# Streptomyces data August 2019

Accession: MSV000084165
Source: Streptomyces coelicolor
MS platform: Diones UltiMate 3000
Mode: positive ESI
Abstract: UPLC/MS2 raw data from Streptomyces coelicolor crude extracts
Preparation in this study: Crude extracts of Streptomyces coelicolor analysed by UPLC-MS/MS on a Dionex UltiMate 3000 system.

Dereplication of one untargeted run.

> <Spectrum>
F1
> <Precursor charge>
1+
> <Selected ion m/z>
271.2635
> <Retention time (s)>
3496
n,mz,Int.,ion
1,55.055,0.08,
2,57.071,0.50,C4H9+
3,69.071,0.20,C5H9+
4,71.086,0.28,C5H11+
5,81.070,0.07,C6H9+
6,83.086,0.22,C6H11+
7,85.102,0.18,C6H13+
8,89.060,0.05,
9,95.086,0.07,C7H11+
10,97.065,0.05,C6H9O+
11,97.102,0.17,C7H13+
12,103.076,0.35,C5H11O2+
13,117.091,0.20,C6H13O2+
14,121.102,0.13,C9H13+
15,218.163,0.07,
16,236.172,0.23,
17,253.199,0.14,
18,271.262,1.00,precursor
//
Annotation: C17H35O2+; most likely C17H34O2 as [M+H]+. No structure assigned. (p = 0.95).
Candidates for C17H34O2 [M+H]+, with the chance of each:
  37% Methyl hexadecanoate, CCCCCCCCCCCCCCCC(=O)OC
  63% something else

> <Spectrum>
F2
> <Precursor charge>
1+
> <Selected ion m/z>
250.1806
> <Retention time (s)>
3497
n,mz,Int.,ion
1,81.070,0.06,C6H9+
2,110.060,0.06,C6H8NO+
3,122.060,0.96,C7H8NO+
4,138.091,0.15,C8H12NO+
5,148.075,0.37,C9H10NO+
6,204.174,0.11,C14H22N+ (CH2O2 lost)
7,232.169,1.00,C15H22NO+ (H2O lost)
8,232.192,0.05,
9,250.181,0.15,precursor
//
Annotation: C15H24NO2+; most likely C15H23NO2 as [M+H]+. No structure assigned. (p = 0.94)

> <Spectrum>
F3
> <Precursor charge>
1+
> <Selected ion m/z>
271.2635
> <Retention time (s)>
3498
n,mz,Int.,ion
1,55.055,0.17,C4H7+
2,57.071,0.56,C4H9+
3,69.071,0.26,C5H9+
4,71.086,0.37,C5H11+
5,83.086,0.24,C6H11+
6,85.102,0.16,C6H13+
7,89.060,0.07,
8,95.086,0.16,C7H11+
9,97.102,0.18,C7H13+
10,103.076,0.43,C5H11O2+
11,111.044,0.09,
12,112.047,0.06,
13,117.091,0.20,C6H13O2+
14,149.132,0.06,C11H17+
15,176.152,0.18,
16,236.173,0.26,
17,253.198,0.26,
18,271.262,1.00,precursor
//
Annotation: C17H35O2+; most likely C17H34O2 as [M+H]+. No structure assigned. Likely class: Fatty Acyls. (p = 0.93).
Candidates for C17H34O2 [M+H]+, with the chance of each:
  36% Methyl hexadecanoate, CCCCCCCCCCCCCCCC(=O)OC
  64% something else

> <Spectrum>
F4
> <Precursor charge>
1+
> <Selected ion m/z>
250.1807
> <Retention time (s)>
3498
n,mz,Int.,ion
1,94.066,0.08,C6H8N+
2,108.045,0.05,C6H6NO+
3,110.060,0.04,C6H8NO+
4,122.060,1.00,C7H8NO+
5,138.091,0.16,C8H12NO+
6,148.075,0.37,C9H10NO+
7,204.175,0.08,C14H22N+ (CH2O2 lost)
8,226.954,0.08,
9,232.169,1.00,C15H22NO+ (H2O lost)
10,250.179,0.15,precursor
//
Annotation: C15H24NO2+; most likely C15H23NO2 as [M+H]+. No structure assigned. (p = 0.94)

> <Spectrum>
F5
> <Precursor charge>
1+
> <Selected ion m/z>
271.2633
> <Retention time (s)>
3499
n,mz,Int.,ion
1,55.055,0.16,C4H7+
2,57.071,0.64,C4H9+
3,69.071,0.31,C5H9+
4,71.086,0.47,C5H11+
5,81.071,0.17,C6H9+
6,83.086,0.21,C6H11+
7,85.102,0.18,C6H13+
8,89.060,0.07,
9,95.086,0.08,C7H11+
10,97.065,0.07,C6H9O+
11,97.102,0.24,C7H13+
12,103.076,0.43,C5H11O2+
13,111.044,0.09,
14,117.091,0.21,C6H13O2+
15,176.151,0.16,
16,236.172,0.38,
17,253.198,0.26,
18,271.262,1.00,precursor
//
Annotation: C17H35O2+; most likely C17H34O2 as [M+H]+. No structure assigned. (p = 0.94).
Candidates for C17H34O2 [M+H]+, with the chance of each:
  36% Methyl hexadecanoate, CCCCCCCCCCCCCCCC(=O)OC
  64% something else

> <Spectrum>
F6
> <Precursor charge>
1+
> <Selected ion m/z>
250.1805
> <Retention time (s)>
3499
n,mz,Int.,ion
1,67.055,0.06,C5H7+
2,81.070,0.05,C6H9+
3,94.066,0.06,C6H8N+
4,108.045,0.09,C6H6NO+
5,110.060,0.07,C6H8NO+
6,121.065,0.09,C8H9O+
7,122.060,1.00,C7H8NO+
8,138.091,0.17,C8H12NO+
9,141.127,0.06,C9H17O+
10,148.075,0.39,C9H10NO+
11,203.938,0.05,
12,204.174,0.10,C14H22N+ (CH2O2 lost)
13,226.954,0.07,
14,232.169,1.00,C15H22NO+ (H2O lost)
15,250.179,0.14,precursor
//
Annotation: C15H24NO2+; most likely C15H23NO2 as [M+H]+. No structure assigned. (p = 0.94)

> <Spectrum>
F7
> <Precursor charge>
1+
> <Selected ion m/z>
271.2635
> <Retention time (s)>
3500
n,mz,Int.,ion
1,55.055,0.19,C4H7+
2,57.071,0.73,C4H9+
3,69.071,0.27,C5H9+
4,71.086,0.52,C5H11+
5,83.086,0.20,C6H11+
6,85.029,0.08,
7,85.102,0.19,C6H13+
8,95.086,0.19,C7H11+
9,97.102,0.22,C7H13+
10,103.076,0.52,C5H11O2+
11,117.091,0.22,C6H13O2+
12,122.068,0.10,
13,137.059,0.09,
14,176.152,0.11,
15,218.162,0.07,
16,236.172,0.42,
17,253.198,0.34,
18,271.262,1.00,precursor
//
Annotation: C17H35O2+; most likely C17H34O2 as [M+H]+. No structure assigned. Likely class: Fatty Acyls. (p = 0.94).
Candidates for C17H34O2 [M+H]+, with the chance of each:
  36% Methyl hexadecanoate, CCCCCCCCCCCCCCCC(=O)OC
  64% something else

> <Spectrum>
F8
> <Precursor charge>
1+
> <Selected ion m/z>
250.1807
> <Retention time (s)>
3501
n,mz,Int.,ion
1,67.055,0.05,C5H7+
2,81.071,0.07,C6H9+
3,84.045,0.04,C4H6NO+
4,85.102,0.04,C6H13+
5,94.066,0.06,C6H8N+
6,108.045,0.08,C6H6NO+
7,110.060,0.08,C6H8NO+
8,121.065,0.06,C8H9O+
9,122.060,1.00,C7H8NO+
10,134.060,0.04,C8H8NO+
11,138.091,0.20,C8H12NO+
12,141.127,0.06,C9H17O+
13,148.075,0.44,C9H10NO+
14,204.174,0.09,C14H22N+ (CH2O2 lost)
15,232.169,0.98,C15H22NO+ (H2O lost)
16,250.179,0.09,precursor
//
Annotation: C15H24NO2+; most likely C15H23NO2 as [M+H]+. No structure assigned. (p = 0.94)

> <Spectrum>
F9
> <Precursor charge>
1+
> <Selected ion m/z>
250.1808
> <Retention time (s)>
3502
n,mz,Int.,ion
1,67.055,0.06,C5H7+
2,81.070,0.05,C6H9+
3,94.065,0.06,C6H8N+
4,108.045,0.07,C6H6NO+
5,110.060,0.07,C6H8NO+
6,121.065,0.08,C8H9O+
7,122.060,1.00,C7H8NO+
8,138.091,0.15,C8H12NO+
9,148.075,0.39,C9H10NO+
10,204.174,0.10,C14H22N+ (CH2O2 lost)
11,232.169,0.99,C15H22NO+ (H2O lost)
12,250.179,0.09,precursor
//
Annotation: C15H24NO2+; most likely C15H23NO2 as [M+H]+. No structure assigned. (p = 0.94)

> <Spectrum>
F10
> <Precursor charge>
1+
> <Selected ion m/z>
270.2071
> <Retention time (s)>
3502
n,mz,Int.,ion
1,69.071,0.10,C5H9+
2,81.070,0.18,C6H9+
3,83.050,0.18,C5H7O+
4,85.029,0.27,C4H5O2+
5,93.070,0.11,C7H9+
6,95.086,0.19,C7H11+
7,100.040,0.13,C4H6NO2+
8,111.044,0.55,C6H7O2+
9,121.065,0.44,C8H9O+
10,137.059,0.41,C8H9O2+
11,175.148,0.38,C13H19+ (C2H9NO3 lost)
12,189.164,0.10,C14H21+ (CH7NO3 lost)
13,193.158,0.12,C13H21O+ (C2H7NO2 lost)
14,207.174,0.35,C14H23O+ (CH5NO2 lost)
15,210.184,0.12,C13H24NO+ (C2H4O2 lost)
16,217.158,0.20,C15H21O+ (2 H2O + NH3 lost)
17,235.169,1.00,C15H23O2+ (H2O + NH3 lost)
18,252.195,0.84,C15H26NO2+ (H2O lost)
//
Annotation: The ion is C15H28NO3+. (p = 1.00)

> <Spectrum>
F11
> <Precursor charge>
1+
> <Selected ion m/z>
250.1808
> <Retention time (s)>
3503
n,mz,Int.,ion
1,67.055,0.07,C5H7+
2,81.070,0.07,C6H9+
3,94.065,0.08,C6H8N+
4,108.045,0.07,C6H6NO+
5,110.060,0.08,C6H8NO+
6,121.065,0.07,C8H9O+
7,122.060,1.00,C7H8NO+
8,134.060,0.04,C8H8NO+
9,138.091,0.15,C8H12NO+
10,148.075,0.40,C9H10NO+
11,204.174,0.12,C14H22N+ (CH2O2 lost)
12,232.169,1.00,C15H22NO+ (H2O lost)
13,250.179,0.09,precursor
//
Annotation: C15H24NO2+; most likely C15H23NO2 as [M+H]+. No structure assigned. (p = 0.94)

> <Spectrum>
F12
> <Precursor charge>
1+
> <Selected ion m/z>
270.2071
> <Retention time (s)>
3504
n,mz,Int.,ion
1,81.070,0.15,C6H9+
2,83.050,0.18,C5H7O+
3,85.029,0.26,C4H5O2+
4,93.070,0.10,C7H9+
5,95.086,0.16,C7H11+
6,100.040,0.12,C4H6NO2+
7,111.044,0.49,C6H7O2+
8,119.086,0.09,C9H11+
9,121.065,0.37,C8H9O+
10,137.059,0.43,C8H9O2+
11,151.075,0.12,
12,175.148,0.47,C13H19+ (C2H9NO3 lost)
13,193.158,0.13,C13H21O+ (C2H7NO2 lost)
14,207.174,0.24,C14H23O+ (CH5NO2 lost)
15,210.185,0.10,C13H24NO+ (C2H4O2 lost)
16,217.158,0.19,C15H21O+ (2 H2O + NH3 lost)
17,235.168,1.00,C15H23O2+ (H2O + NH3 lost)
18,252.195,0.74,C15H26NO2+ (H2O lost)
//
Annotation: The ion is C15H28NO3+. (p = 1.00)

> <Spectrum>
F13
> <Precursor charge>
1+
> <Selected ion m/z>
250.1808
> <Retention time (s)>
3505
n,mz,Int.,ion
1,67.055,0.06,C5H7+
2,81.070,0.06,C6H9+
3,94.065,0.06,C6H8N+
4,108.045,0.07,C6H6NO+
5,110.060,0.08,C6H8NO+
6,121.065,0.07,C8H9O+
7,122.060,1.00,C7H8NO+
8,138.091,0.18,C8H12NO+
9,148.075,0.43,C9H10NO+
10,204.174,0.09,C14H22N+ (CH2O2 lost)
11,232.169,0.97,C15H22NO+ (H2O lost)
12,250.179,0.08,precursor
//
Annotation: C15H24NO2+; most likely C15H23NO2 as [M+H]+. No structure assigned. (p = 0.94)

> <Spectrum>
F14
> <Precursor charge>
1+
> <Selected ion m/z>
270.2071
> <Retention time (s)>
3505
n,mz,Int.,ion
1,81.070,0.17,C6H9+
2,83.050,0.17,C5H7O+
3,85.029,0.20,C4H5O2+
4,93.070,0.10,C7H9+
5,95.086,0.18,C7H11+
6,100.039,0.16,C4H6NO2+
7,111.044,0.51,C6H7O2+
8,121.065,0.41,C8H9O+
9,137.059,0.43,C8H9O2+
10,137.132,0.11,C10H17+
11,151.075,0.12,
12,175.148,0.46,C13H19+ (C2H9NO3 lost)
13,193.158,0.11,C13H21O+ (C2H7NO2 lost)
14,207.174,0.25,C14H23O+ (CH5NO2 lost)
15,210.186,0.15,C13H24NO+ (C2H4O2 lost)
16,217.157,0.17,C15H21O+ (2 H2O + NH3 lost)
17,235.168,1.00,C15H23O2+ (H2O + NH3 lost)
18,252.195,0.74,C15H26NO2+ (H2O lost)
//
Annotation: The ion is C15H28NO3+. (p = 1.00)

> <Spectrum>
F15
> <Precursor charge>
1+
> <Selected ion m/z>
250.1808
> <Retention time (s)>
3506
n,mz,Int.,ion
1,67.055,0.07,C5H7+
2,81.070,0.07,C6H9+
3,94.065,0.08,C6H8N+
4,108.044,0.07,C6H6NO+
5,110.060,0.07,C6H8NO+
6,121.065,0.07,C8H9O+
7,122.060,1.00,C7H8NO+
8,138.091,0.16,C8H12NO+
9,141.127,0.05,C9H17O+
10,148.075,0.37,C9H10NO+
11,204.174,0.10,C14H22N+ (CH2O2 lost)
12,232.169,0.92,C15H22NO+ (H2O lost)
13,250.179,0.07,precursor
//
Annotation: C15H24NO2+; most likely C15H23NO2 as [M+H]+. No structure assigned. (p = 0.94)

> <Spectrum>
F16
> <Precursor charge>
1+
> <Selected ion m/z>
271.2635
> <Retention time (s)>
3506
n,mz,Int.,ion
1,55.055,0.08,
2,57.071,0.57,C4H9+
3,69.071,0.34,C5H9+
4,71.086,0.29,C5H11+
5,81.071,0.09,C6H9+
6,83.086,0.28,C6H11+
7,85.102,0.15,C6H13+
8,95.086,0.17,C7H11+
9,97.102,0.16,C7H13+
10,103.076,0.36,C5H11O2+
11,112.048,0.09,
12,117.091,0.22,C6H13O2+
13,121.101,0.08,C9H13+
14,176.151,0.09,
15,208.178,0.07,
16,236.172,0.41,
17,253.198,0.35,
18,271.262,1.00,precursor
//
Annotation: C17H35O2+; most likely C17H34O2 as [M+H]+. No structure assigned. Likely class: Fatty Acyls. (p = 0.93).
Candidates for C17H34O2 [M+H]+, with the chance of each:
  36% Methyl hexadecanoate, CCCCCCCCCCCCCCCC(=O)OC
  64% something else

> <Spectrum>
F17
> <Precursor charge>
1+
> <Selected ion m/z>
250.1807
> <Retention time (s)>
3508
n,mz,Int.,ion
1,67.055,0.06,C5H7+
2,81.070,0.06,C6H9+
3,94.066,0.08,C6H8N+
4,108.044,0.08,C6H6NO+
5,110.060,0.07,C6H8NO+
6,121.065,0.07,C8H9O+
7,122.060,1.00,C7H8NO+
8,138.091,0.16,C8H12NO+
9,141.127,0.05,C9H17O+
10,148.075,0.38,C9H10NO+
11,204.174,0.11,C14H22N+ (CH2O2 lost)
12,232.169,0.90,C15H22NO+ (H2O lost)
13,250.179,0.06,precursor
//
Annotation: C15H24NO2+; most likely C15H23NO2 as [M+H]+. No structure assigned. (p = 0.94)

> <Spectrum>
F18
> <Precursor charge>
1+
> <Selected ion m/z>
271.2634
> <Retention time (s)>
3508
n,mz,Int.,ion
1,55.055,0.11,
2,57.071,0.71,C4H9+
3,69.071,0.28,C5H9+
4,71.086,0.37,C5H11+
5,81.070,0.08,C6H9+
6,83.086,0.24,C6H11+
7,85.102,0.22,C6H13+
8,95.086,0.19,C7H11+
9,97.101,0.20,C7H13+
10,103.076,0.32,C5H11O2+
11,109.101,0.07,C8H13+
12,111.044,0.23,
13,117.091,0.25,C6H13O2+
14,131.107,0.08,C7H15O2+
15,138.063,0.10,
16,236.171,0.43,
17,253.199,0.32,
18,271.262,1.00,precursor
//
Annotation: C17H35O2+; most likely C17H34O2 as [M+H]+. No structure assigned. (p = 0.93).
Candidates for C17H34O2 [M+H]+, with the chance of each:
  36% Methyl hexadecanoate, CCCCCCCCCCCCCCCC(=O)OC
  64% something else

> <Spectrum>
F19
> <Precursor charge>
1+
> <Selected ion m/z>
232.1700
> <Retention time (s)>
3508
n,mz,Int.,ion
1,67.055,0.13,C5H7+
2,81.070,0.13,C6H9+
3,108.044,0.17,C6H6NO+
4,134.059,0.06,
5,148.075,0.82,C9H10NO+ (C6H12 lost)
6,204.174,0.25,C14H22N+ (CO lost)
7,232.169,1.00,precursor
//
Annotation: The ion is C15H22NO+. (p = 1.00)

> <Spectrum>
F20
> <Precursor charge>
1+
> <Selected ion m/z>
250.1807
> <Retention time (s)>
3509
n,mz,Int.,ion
1,67.055,0.05,C5H7+
2,81.070,0.06,C6H9+
3,94.065,0.07,C6H8N+
4,108.044,0.07,C6H6NO+
5,110.060,0.08,C6H8NO+
6,121.065,0.07,C8H9O+
7,122.060,1.00,C7H8NO+
8,138.091,0.17,C8H12NO+
9,141.127,0.05,C9H17O+
10,148.075,0.39,C9H10NO+
11,204.174,0.11,C14H22N+ (CH2O2 lost)
12,232.169,0.92,C15H22NO+ (H2O lost)
13,250.180,0.06,precursor
//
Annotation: C15H24NO2+; most likely C15H23NO2 as [M+H]+. No structure assigned. (p = 0.94)

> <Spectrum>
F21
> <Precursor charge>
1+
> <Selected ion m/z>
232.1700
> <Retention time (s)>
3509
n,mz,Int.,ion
1,65.060,0.04,
2,67.045,0.05,
3,67.055,0.13,C5H7+
4,81.071,0.21,C6H9+
5,108.045,0.09,C6H6NO+
6,121.131,0.05,
7,123.117,0.05,C9H15+
8,133.994,0.05,
9,134.060,0.09,C8H8NO+ (C7H14 lost)
10,148.075,1.00,C9H10NO+ (C6H12 lost)
11,204.174,0.12,C14H22N+ (CO lost)
12,232.169,0.97,precursor
//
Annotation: The ion is C15H22NO+. (p = 1.00)

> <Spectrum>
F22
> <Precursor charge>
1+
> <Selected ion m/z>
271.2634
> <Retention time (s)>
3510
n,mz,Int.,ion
1,55.055,0.06,C4H7+
2,57.071,0.48,C4H9+
3,69.071,0.16,C5H9+
4,71.086,0.24,C5H11+
5,81.070,0.05,C6H9+
6,83.086,0.21,C6H11+
7,85.102,0.17,C6H13+
8,89.060,0.05,
9,95.086,0.05,C7H11+
10,97.102,0.14,C7H13+
11,103.076,0.34,C5H11O2+
12,111.044,0.05,
13,117.091,0.20,C6H13O2+
14,121.101,0.04,C9H13+
15,176.152,0.05,
16,236.173,0.14,
17,253.198,0.12,
18,271.262,1.00,precursor
//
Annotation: C17H35O2+; most likely C17H34O2 as [M+H]+. No structure assigned. (p = 0.95).
Candidates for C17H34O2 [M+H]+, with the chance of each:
  37% Methyl hexadecanoate, CCCCCCCCCCCCCCCC(=O)OC
  63% something else

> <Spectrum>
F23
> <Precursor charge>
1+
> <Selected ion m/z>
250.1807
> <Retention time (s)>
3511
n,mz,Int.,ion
1,67.055,0.06,C5H7+
2,81.070,0.07,C6H9+
3,94.065,0.06,C6H8N+
4,108.045,0.07,C6H6NO+
5,110.060,0.07,C6H8NO+
6,121.065,0.07,C8H9O+
7,122.060,1.00,C7H8NO+
8,138.091,0.16,C8H12NO+
9,141.127,0.04,C9H17O+
10,148.075,0.40,C9H10NO+
11,204.174,0.10,C14H22N+ (CH2O2 lost)
12,232.169,0.89,C15H22NO+ (H2O lost)
13,250.179,0.06,precursor
//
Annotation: C15H24NO2+; most likely C15H23NO2 as [M+H]+. No structure assigned. (p = 0.94)

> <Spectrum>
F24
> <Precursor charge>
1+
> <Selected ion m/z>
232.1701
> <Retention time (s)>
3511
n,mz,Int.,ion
1,67.055,0.10,C5H7+
2,81.070,0.24,C6H9+
3,86.055,0.04,
4,108.045,0.20,C6H6NO+
5,123.117,0.04,C9H15+
6,134.059,0.05,C8H8NO+ (C7H14 lost)
7,148.075,1.00,C9H10NO+ (C6H12 lost)
8,199.872,0.05,
9,204.175,0.25,C14H22N+ (CO lost)
10,232.169,1.00,precursor
//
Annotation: The ion is C15H22NO+. (p = 1.00)

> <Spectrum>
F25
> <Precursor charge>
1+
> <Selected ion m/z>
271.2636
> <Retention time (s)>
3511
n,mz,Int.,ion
1,55.055,0.08,C4H7+
2,57.071,0.61,C4H9+
3,69.071,0.22,C5H9+
4,71.086,0.29,C5H11+
5,81.070,0.07,C6H9+
6,83.050,0.05,C5H7O+
7,83.086,0.25,C6H11+
8,85.102,0.17,C6H13+
9,95.086,0.12,C7H11+
10,97.102,0.13,C7H13+
11,103.076,0.41,C5H11O2+
12,109.101,0.05,C8H13+
13,111.044,0.05,
14,117.091,0.24,C6H13O2+
15,176.151,0.05,
16,236.172,0.26,
17,253.199,0.15,
18,271.262,1.00,precursor
//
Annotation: C17H35O2+; most likely C17H34O2 as [M+H]+. No structure assigned. Likely class: Fatty Acyls. (p = 0.95).
Candidates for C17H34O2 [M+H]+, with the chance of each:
  37% Methyl hexadecanoate, CCCCCCCCCCCCCCCC(=O)OC
  63% something else

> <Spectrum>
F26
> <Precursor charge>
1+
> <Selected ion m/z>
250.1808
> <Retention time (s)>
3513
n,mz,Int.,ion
1,67.055,0.06,C5H7+
2,81.070,0.07,C6H9+
3,94.065,0.07,C6H8N+
4,108.045,0.07,C6H6NO+
5,110.060,0.08,C6H8NO+
6,121.065,0.07,C8H9O+
7,122.060,1.00,C7H8NO+
8,138.091,0.18,C8H12NO+
9,141.127,0.04,C9H17O+
10,148.075,0.42,C9H10NO+
11,204.174,0.11,C14H22N+ (CH2O2 lost)
12,232.169,0.95,C15H22NO+ (H2O lost)
13,250.179,0.06,precursor
//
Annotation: C15H24NO2+; most likely C15H23NO2 as [M+H]+. No structure assigned. (p = 0.94)

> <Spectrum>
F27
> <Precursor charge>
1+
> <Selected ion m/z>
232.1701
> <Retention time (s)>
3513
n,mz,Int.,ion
1,67.055,0.23,C5H7+
2,81.070,0.24,C6H9+
3,100.077,0.04,
4,108.045,0.16,C6H6NO+
5,134.061,0.05,C8H8NO+ (C7H14 lost)
6,148.075,0.89,C9H10NO+ (C6H12 lost)
7,204.174,0.26,C14H22N+ (CO lost)
8,232.169,1.00,precursor
//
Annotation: The ion is C15H22NO+. (p = 1.00)

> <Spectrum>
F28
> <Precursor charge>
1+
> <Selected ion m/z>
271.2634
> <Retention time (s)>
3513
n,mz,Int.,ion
1,55.055,0.09,C4H7+
2,57.071,0.58,C4H9+
3,69.071,0.22,C5H9+
4,71.086,0.36,C5H11+
5,81.071,0.09,C6H9+
6,83.050,0.08,C5H7O+
7,83.086,0.17,C6H11+
8,85.102,0.18,C6H13+
9,95.086,0.17,C7H11+
10,97.101,0.08,C7H13+
11,103.076,0.41,C5H11O2+
12,111.044,0.10,
13,117.091,0.23,C6H13O2+
14,121.101,0.08,C9H13+
15,176.151,0.08,
16,236.172,0.23,
17,253.200,0.08,
18,271.263,1.00,precursor
//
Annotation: C17H35O2+; most likely C17H34O2 as [M+H]+. No structure assigned. (p = 0.94).
Candidates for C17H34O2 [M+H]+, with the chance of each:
  37% Methyl hexadecanoate, CCCCCCCCCCCCCCCC(=O)OC
  63% something else

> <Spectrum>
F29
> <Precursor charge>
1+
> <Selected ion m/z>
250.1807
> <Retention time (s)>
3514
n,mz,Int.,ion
1,67.055,0.05,C5H7+
2,81.070,0.07,C6H9+
3,94.065,0.07,C6H8N+
4,108.045,0.08,C6H6NO+
5,110.060,0.07,C6H8NO+
6,121.065,0.07,C8H9O+
7,122.060,1.00,C7H8NO+
8,138.091,0.17,C8H12NO+
9,141.127,0.05,C9H17O+
10,148.075,0.39,C9H10NO+
11,204.174,0.11,C14H22N+ (CH2O2 lost)
12,232.169,0.94,C15H22NO+ (H2O lost)
13,250.179,0.06,precursor
//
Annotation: C15H24NO2+; most likely C15H23NO2 as [M+H]+. No structure assigned. (p = 0.94)
